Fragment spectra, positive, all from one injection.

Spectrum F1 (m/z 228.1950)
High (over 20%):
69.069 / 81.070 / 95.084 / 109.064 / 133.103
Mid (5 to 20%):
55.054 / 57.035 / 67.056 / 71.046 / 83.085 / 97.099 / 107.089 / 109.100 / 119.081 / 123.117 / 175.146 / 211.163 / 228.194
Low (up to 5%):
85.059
The ion is C13H26NO2+. RT = 22.3 min.
Peak assignments: m/z 55.054 C4H7+ | m/z 57.035 C3H5O+ | m/z 69.069 C5H9+ | m/z 81.070 C6H9+ | m/z 83.085 C6H11+ | m/z 95.084 C7H11+ | m/z 109.064 C7H9O+ | m/z 109.100 C8H13+ | m/z 123.117 C9H15+ | m/z 175.146 C13H19+ | m/z 228.194 precursor

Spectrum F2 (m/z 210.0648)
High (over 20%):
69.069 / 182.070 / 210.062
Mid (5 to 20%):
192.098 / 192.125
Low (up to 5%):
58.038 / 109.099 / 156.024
The ion is C12H8N3O+. May be an in-source fragment. RT = 23.0 min.
Peak assignments: m/z 182.070 C11H8N3+

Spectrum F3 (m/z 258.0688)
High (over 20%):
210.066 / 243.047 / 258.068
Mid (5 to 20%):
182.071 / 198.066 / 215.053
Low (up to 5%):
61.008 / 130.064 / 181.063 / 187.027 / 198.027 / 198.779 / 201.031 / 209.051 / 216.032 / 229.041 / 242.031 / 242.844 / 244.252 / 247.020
Ion C13H12N3OS+, likely [M+H]+ of C13H11N3OS; structure open. RT = 23.0 min.
Peak assignments: m/z 130.064 C9H8N+ | m/z 182.071 C11H8N3+ | m/z 198.066 C11H8N3O+ | m/z 210.066 C12H8N3O+ | m/z 258.068 precursor

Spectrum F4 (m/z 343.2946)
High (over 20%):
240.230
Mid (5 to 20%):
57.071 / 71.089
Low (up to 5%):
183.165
The ion is C19H39N2O3+. Class: Carboxylic acids and derivatives. RT = 23.9 min.
Peak assignments: m/z 57.071 C4H9+ | m/z 240.230 C15H30NO+

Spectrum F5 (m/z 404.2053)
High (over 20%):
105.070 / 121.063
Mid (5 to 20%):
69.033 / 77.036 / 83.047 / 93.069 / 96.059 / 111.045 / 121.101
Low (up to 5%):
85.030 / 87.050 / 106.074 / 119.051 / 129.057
Ion C22H30NO6+, likely [M+NH4]+ of C22H26O6; structure open. RT = 24.1 min.
Possible structures for C22H26O6 [M+NH4]+ (probability): 0.45 Cc1ccc(C2OC3COC(c4ccc(C)cc4)OC3C(C(O)CO)O2)cc1 | 0.09 Cc1ccc(C2OCC(C(O)C(O)C3COC(c4ccc(C)cc4)O3)O2)cc1 | 0.04 Cc1ccccc1C1OC2COC(c3ccccc3C)OC2C(C(O)CO)O1 | 0.03 Cc1ccc(C2OCC(C3OC(c4ccc(C)cc4)OC3C(O)CO)O2)cc1 | 0.39 not listed
Peak assignments: m/z 69.033 C4H5O+ | m/z 83.047 C5H7O+ | m/z 93.069 C7H9+ | m/z 105.070 C8H9+ | m/z 111.045 C6H7O2+ | m/z 121.063 C8H9O+ | m/z 121.101 C9H13+

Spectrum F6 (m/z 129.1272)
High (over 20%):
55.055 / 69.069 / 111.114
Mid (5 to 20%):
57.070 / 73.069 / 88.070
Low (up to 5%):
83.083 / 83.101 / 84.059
The ion is C8H17O+. RT = 24.9 min.
Peak assignments: m/z 55.055 C4H7+ | m/z 57.070 C4H9+ | m/z 69.069 C5H9+

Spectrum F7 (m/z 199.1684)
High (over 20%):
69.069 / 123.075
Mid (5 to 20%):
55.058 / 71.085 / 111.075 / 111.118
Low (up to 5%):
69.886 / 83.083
The ion is C12H23O2+. RT = 25.1 min.
Peak assignments: m/z 69.069 C5H9+ | m/z 71.085 C5H11+ | m/z 111.118 C8H15+

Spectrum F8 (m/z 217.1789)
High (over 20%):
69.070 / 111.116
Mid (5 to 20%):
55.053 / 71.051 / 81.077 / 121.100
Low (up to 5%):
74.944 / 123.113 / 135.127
Ion C12H25O3+, likely [M+H]+ of C12H24O3; structure open. RT = 25.1 min.
Possible structures for C12H24O3 [M+H]+ (probability): 0.28 CC(C)C(=O)OCC(C)(C)C(O)C(C)C | 0.07 (1-hydroxy-2,2,4-trimethylpentan-3-yl) 2-methylpropanoate, CC(C)C(=O)OC(C(C)C)C(C)(C)CO | 0.03 3-hydroxy-2,4,4-trimethylpentyl 2-methylpropanoate, CC(C)C(=O)OCC(C)C(O)C(C)(C)C | 0.03 CC(C)C(=O)OC(C(C)CO)C(C)(C)C | 0.59 not listed
Peak assignments: m/z 55.053 C4H7+ | m/z 69.070 C5H9+ | m/z 71.051 C4H7O+ | m/z 111.116 C8H15+ | m/z 121.100 C9H13+

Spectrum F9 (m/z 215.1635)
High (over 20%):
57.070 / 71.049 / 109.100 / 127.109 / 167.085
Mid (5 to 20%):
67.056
The ion is C12H23O3+. RT = 25.4 min.
Peak assignments: m/z 57.070 C4H9+ | m/z 67.056 C5H7+ | m/z 71.049 C4H7O+ | m/z 109.100 C8H13+

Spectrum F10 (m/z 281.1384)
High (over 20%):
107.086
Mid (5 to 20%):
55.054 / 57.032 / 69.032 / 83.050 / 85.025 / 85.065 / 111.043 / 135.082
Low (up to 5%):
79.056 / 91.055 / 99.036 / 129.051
The ion is C15H21O5+. RT = 25.5 min.
Peak assignments: m/z 55.054 C4H7+ | m/z 57.032 C3H5O+ | m/z 69.032 C4H5O+ | m/z 79.056 C6H7+ | m/z 83.050 C5H7O+ | m/z 85.065 C5H9O+ | m/z 107.086 C8H11+ | m/z 111.043 C6H7O2+ | m/z 135.082 C9H11O+

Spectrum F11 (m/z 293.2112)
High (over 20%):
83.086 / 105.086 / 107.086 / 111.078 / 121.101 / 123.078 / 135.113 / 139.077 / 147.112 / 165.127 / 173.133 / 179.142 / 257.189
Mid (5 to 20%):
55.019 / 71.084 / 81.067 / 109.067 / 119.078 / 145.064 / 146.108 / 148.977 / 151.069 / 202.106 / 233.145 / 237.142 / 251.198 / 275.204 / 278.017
The ion is C18H29O3+. RT = 25.9 min.
Peak assignments: m/z 55.019 C3H3O+ | m/z 71.084 C5H11+ | m/z 83.086 C6H11+ | m/z 107.086 C8H11+ | m/z 121.101 C9H13+ | m/z 139.077 C8H11O2+ | m/z 145.064 C10H9O+ | m/z 165.127 C11H17O+ | m/z 173.133 C13H17+ | m/z 179.142 C12H19O+ | m/z 251.198 C16H27O2+ | m/z 257.189 C18H25O+

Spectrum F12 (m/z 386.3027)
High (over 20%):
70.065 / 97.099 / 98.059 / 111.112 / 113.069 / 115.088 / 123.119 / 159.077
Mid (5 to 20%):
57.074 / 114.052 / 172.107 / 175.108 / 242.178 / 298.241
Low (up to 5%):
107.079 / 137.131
Ion C20H40N3O4+, likely [M+H]+ of C20H39N3O4; structure open. Class: Carboxylic acids and derivatives. RT = 26.0 min.
Possible structures for C20H39N3O4 [M+H]+ (probability): 0.11 Citrulline-C14:0, CCCCCCCCCCCCCC(=O)NC(CCCNC(N)=O)C(=O)O (in silico) | 0.89 not listed
Peak assignments: m/z 70.065 C4H8N+ | m/z 98.059 C5H8NO+ | m/z 113.069 C5H9N2O+ | m/z 115.088 C5H11N2O+ | m/z 137.131 C10H17+ | m/z 159.077 C6H11N2O3+ | m/z 172.107 C7H14N3O2+ | m/z 175.108 C7H15N2O3+

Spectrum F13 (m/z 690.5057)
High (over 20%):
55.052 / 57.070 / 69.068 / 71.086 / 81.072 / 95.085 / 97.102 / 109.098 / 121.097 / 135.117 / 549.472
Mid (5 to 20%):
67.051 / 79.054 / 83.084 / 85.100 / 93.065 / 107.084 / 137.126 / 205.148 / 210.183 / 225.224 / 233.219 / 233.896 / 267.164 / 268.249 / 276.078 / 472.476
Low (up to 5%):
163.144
[M+H]+ of PE 32:1, C37H72NO8P. RT = 26.3 min.
Peak assignments: m/z 57.070 C4H9+ | m/z 69.068 C5H9+ | m/z 71.086 C5H11+ | m/z 79.054 C6H7+ | m/z 83.084 C6H11+ | m/z 85.100 C6H13+ | m/z 95.085 C7H11+ | m/z 97.102 C7H13+ | m/z 107.084 C8H11+ | m/z 135.117 C10H15+ | m/z 210.183 C13H24NO+ | m/z 225.224 C15H29O+

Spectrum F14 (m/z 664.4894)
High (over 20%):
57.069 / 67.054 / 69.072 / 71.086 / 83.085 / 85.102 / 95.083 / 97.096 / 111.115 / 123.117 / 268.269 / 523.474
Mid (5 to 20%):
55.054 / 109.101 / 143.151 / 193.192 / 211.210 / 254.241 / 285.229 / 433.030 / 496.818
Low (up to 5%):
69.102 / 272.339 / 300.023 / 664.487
phosphatidylethanolamine; PE 30:0; C35H70NO8P; [M+H]+. Only the total of carbons and double bonds is known. RT = 26.3 min.
Peak assignments: m/z 55.054 C4H7+ | m/z 57.069 C4H9+ | m/z 67.054 C5H7+ | m/z 71.086 C5H11+ | m/z 83.085 C6H11+ | m/z 85.102 C6H13+ | m/z 109.101 C8H13+ | m/z 111.115 C8H15+ | m/z 123.117 C9H15+ | m/z 523.474 C33H63O4+ | m/z 664.487 precursor

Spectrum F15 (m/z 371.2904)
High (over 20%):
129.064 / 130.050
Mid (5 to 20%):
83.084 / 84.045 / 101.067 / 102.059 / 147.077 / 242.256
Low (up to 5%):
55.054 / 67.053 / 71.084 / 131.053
Ion C20H39N2O4+, likely [M+H]+ of C20H38N2O4; structure open. Class: Carboxylic acids and derivatives. RT = 26.5 min.
Possible structures for C20H38N2O4 [M+H]+ (probability): 0.09 5-amino-5-oxo-2-(pentadecanoylamino)pentanoic acid, CCCCCCCCCCCCCCC(=O)NC(CCC(N)=O)C(=O)O (in silico) | 0.91 not listed
Peak assignments: m/z 67.053 C5H7+ | m/z 83.084 C6H11+ | m/z 84.045 C4H6NO+ | m/z 129.064 C5H9N2O2+ | m/z 130.050 C5H8NO3+ | m/z 147.077 C5H11N2O3+

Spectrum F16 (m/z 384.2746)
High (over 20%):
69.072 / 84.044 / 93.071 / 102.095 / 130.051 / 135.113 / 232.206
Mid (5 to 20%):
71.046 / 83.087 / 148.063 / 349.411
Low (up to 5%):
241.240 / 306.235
The ion is C21H38NO5+. Class: Carboxylic acids and derivatives. RT = 26.8 min.
Peak assignments: m/z 69.072 C5H9+ | m/z 84.044 C4H6NO+ | m/z 93.071 C7H9+ | m/z 130.051 C5H8NO3+ | m/z 232.206 C16H26N+

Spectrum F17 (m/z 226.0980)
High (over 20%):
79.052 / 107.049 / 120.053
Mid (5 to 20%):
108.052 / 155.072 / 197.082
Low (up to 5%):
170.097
Putatively Drometrizole (C13H11N3O, [M+H]+): Cc1ccc(O)c(-n2nc3ccccc3n2)c1. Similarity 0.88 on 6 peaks. RT = 27.1 min.
Peak assignments: m/z 107.049 C7H7O+ (*c1cc(C)ccc1O) | m/z 170.097 C12H12N+

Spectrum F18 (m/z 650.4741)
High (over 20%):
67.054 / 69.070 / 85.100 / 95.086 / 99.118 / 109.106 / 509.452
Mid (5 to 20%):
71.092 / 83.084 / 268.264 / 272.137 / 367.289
Level 3: PE 29:0 | C34H68NO8P | [M+H]+. RT = 27.3 min.
Peak assignments: m/z 67.054 C5H7+ | m/z 69.070 C5H9+ | m/z 83.084 C6H11+ | m/z 85.100 C6H13+ | m/z 95.086 C7H11+ | m/z 99.118 C7H15+ | m/z 268.264 C17H34NO+ | m/z 509.452 C32H61O4+

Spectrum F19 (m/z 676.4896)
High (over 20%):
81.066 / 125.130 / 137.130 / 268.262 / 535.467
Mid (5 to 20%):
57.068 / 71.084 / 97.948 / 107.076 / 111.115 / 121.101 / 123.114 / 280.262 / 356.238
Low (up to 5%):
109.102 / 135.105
Level 3: PE 31:1 | C36H70NO8P | [M+H]+. Sum composition; the individual chains are not resolved. RT = 27.3 min.
Peak assignments: m/z 57.068 C4H9+ | m/z 71.084 C5H11+ | m/z 121.101 C9H13+ | m/z 268.262 C17H34NO+ | m/z 280.262 C18H34NO+ | m/z 535.467 C34H63O4+

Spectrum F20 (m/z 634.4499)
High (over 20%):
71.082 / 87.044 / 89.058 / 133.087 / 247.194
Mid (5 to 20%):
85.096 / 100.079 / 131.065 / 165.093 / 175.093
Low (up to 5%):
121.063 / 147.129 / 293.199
The ion is C33H64NO10+. Class: Phenol ethers. RT = 27.4 min.
Peak assignments: m/z 87.044 C4H7O2+ | m/z 89.058 C4H9O2+ | m/z 133.087 C6H13O3+

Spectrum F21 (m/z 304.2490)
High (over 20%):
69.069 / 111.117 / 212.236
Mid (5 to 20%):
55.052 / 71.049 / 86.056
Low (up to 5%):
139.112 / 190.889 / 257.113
The ion is C16H34NO4+. Class: Carboxylic acids and derivatives. RT = 27.9 min.
Peak assignments: m/z 69.069 C5H9+ | m/z 71.049 C4H7O+ | m/z 111.117 C8H15+ | m/z 212.236 C14H30N+

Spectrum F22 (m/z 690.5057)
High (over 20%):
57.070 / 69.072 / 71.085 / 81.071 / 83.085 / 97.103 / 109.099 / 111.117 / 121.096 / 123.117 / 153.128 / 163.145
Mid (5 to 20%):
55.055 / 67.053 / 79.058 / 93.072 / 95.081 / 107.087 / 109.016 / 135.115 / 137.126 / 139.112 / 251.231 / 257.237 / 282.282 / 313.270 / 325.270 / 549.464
Ion C37H73NO8P+, likely [M+NH4]+ of C37H69O8P; structure open. Class: Glycerophospholipids. RT = 28.2 min.
Peak assignments: m/z 55.055 C4H7+ | m/z 57.070 C4H9+ | m/z 67.053 C5H7+ | m/z 71.085 C5H11+ | m/z 81.071 C6H9+ | m/z 83.085 C6H11+ | m/z 97.103 C7H13+ | m/z 107.087 C8H11+ | m/z 111.117 C8H15+ | m/z 123.117 C9H15+ | m/z 135.115 C10H15+ | m/z 139.112 C9H15O+ | m/z 153.128 C10H17O+ | m/z 282.282 C18H36NO+ | m/z 313.270 C19H37O3+ | m/z 325.270 C20H37O3+ | m/z 549.464 C31H66O5P+

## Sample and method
Species: Streptomyces sp.
Mass spectrometer: 6530A Q-TOF LC/MS
Latitude and longitude as deposited: 26.59 N, 102.03 W
Title: Mexican Actinobacterial Isolates
